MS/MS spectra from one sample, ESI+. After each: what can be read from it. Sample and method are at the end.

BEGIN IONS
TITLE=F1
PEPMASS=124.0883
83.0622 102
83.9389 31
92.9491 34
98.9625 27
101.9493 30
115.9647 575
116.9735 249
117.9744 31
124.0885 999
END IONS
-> Not annotated. RT = 788 s

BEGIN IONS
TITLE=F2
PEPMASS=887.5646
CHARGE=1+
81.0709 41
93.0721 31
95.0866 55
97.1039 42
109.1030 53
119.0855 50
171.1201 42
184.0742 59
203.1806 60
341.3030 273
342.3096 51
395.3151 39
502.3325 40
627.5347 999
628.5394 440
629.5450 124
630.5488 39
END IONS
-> C47H84O13P+; most likely C47H83O13P as [M+H]+. No structure assigned. Class: Glycerophospholipids. RT = 791 s.
Assigned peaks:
  81.0709: C6H9+
  95.0866: C7H11+
  109.1030: C8H13+
  119.0855: C9H11+
  203.1806: C15H23+

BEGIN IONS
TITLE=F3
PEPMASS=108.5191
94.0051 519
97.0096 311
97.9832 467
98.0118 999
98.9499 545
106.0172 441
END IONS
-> Not annotated. RT = 788 s

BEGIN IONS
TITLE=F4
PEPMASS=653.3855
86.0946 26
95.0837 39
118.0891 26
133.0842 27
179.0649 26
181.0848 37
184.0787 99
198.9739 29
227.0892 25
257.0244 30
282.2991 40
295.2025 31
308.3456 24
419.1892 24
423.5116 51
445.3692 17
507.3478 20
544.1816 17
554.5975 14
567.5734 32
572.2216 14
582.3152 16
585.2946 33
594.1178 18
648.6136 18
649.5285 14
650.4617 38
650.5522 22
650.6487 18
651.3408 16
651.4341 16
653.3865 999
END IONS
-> No confident match or formula. RT = 750 s

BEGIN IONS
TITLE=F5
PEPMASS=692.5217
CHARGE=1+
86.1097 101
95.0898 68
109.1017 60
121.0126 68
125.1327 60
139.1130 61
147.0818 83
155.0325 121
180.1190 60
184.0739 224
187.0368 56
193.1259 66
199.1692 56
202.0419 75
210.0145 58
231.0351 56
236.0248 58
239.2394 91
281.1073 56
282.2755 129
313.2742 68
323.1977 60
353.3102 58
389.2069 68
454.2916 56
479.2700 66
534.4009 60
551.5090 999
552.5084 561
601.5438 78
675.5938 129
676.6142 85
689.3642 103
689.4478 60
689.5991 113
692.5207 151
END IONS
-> The ion is C37H75NO8P+. Class: Glycerophospholipids. RT = 770 s.
Assigned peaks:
  109.1017: C8H13+
  125.1327: C9H17+
  139.1130: C9H15O+
  147.0818: C10H11O+
  184.0739: C5H15NO4P+
  239.2394: C16H31O+
  551.5090: C35H67O4+ loss of C2H8NO4P
  692.5207: C37H75NO8P+ (precursor)

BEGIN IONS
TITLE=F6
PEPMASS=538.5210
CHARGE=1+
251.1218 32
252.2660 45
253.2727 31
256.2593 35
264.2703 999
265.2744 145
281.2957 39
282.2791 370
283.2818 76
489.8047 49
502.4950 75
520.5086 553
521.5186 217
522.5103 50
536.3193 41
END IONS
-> ceramide; Cer 18:1;O2/16:0; C34H67NO3; [M+H]+. RT = 775 s.
Assigned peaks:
  264.2703: C18H34N+

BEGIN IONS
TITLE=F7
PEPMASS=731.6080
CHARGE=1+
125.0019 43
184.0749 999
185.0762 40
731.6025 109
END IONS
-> Lipid: SM 36:1;O2 (C41H83N2O6P, [M+H]+). RT = 781 s.
Assigned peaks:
  184.0749: C5H15NO4P+

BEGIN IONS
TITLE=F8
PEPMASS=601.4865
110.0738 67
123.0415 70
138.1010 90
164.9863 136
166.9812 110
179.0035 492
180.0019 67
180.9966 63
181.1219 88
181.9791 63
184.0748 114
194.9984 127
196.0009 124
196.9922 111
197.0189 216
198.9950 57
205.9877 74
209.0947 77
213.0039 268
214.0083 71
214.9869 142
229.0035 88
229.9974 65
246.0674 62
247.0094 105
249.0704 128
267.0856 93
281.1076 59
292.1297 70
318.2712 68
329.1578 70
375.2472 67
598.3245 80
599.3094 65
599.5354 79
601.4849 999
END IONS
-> Unknown. RT = 767 s

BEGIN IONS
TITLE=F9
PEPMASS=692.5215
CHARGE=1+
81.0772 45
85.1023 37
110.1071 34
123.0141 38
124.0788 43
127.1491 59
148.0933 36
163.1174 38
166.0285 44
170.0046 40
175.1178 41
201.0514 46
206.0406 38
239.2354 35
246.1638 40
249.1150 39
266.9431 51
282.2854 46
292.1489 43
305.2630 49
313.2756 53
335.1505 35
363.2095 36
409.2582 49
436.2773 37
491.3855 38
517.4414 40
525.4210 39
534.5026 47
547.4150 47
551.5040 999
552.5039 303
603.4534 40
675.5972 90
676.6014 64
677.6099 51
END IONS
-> Level 3: PE 32:0 | C37H74NO8P | [M+H]+. Sum composition; the individual chains are not resolved. RT = 767 s.
Assigned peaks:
  127.1491: C9H19+
  166.0285: C4H9NO4P+
  313.2756: C19H37O3+
  517.4414: C30H62O4P+ loss of C7H13NO4
  534.5026: C31H69NO3P+ loss of C6H6O5
  547.4150: C30H60O6P+ loss of C7H15NO2
  552.5039: C34H66NO4+ loss of C3H9O4P

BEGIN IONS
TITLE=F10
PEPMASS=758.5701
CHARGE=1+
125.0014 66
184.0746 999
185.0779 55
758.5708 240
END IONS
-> Fragments are those of a phosphatidylcholine. Mass fits PC 34:2, C42H80NO8P, as [M+H]+. RT = 737 s.
Assigned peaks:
  125.0014: C2H6O4P+
  184.0746: C5H15NO4P+
  758.5708: C42H81NO8P+ (precursor)

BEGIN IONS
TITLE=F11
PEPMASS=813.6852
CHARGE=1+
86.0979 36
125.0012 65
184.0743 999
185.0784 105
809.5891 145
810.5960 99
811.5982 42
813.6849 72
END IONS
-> SM 42:2;O2, C47H93N2O6P, [M+H]+; sphingomyelin by its class-specific fragments. Sum composition; the individual chains are not resolved. RT = 740 s.
Assigned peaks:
  125.0012: C2H6O4P+
  184.0743: C5H15NO4P+
  813.6849: C47H94N2O6P+ (precursor)

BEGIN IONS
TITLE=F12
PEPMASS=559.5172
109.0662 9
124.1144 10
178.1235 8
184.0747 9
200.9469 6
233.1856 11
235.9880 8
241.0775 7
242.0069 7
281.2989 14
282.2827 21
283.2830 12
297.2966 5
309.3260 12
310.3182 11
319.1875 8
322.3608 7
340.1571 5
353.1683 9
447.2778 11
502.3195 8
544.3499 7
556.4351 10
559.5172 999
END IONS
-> Unknown. RT = 746 s

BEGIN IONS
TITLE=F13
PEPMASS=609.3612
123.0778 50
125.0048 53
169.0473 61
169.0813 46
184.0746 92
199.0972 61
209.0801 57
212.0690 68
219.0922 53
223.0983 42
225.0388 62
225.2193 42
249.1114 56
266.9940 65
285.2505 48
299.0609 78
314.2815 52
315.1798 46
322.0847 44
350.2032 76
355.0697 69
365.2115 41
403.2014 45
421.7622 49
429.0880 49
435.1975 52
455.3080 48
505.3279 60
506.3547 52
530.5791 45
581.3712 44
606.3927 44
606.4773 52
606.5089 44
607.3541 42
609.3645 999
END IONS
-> Unknown. RT = 734 s

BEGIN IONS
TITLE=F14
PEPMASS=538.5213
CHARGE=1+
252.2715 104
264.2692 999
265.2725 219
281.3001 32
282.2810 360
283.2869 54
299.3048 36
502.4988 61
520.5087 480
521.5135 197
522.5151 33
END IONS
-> Cer 18:1;O2/16:0, C34H67NO3, [M+H]+; ceramide by its class-specific fragments. RT = 774 s.
Assigned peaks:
  252.2715: C17H34N+
  282.2810: C18H36NO+

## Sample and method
Mass spectrometer: maXis 4G
Run details: run type: blank
Title: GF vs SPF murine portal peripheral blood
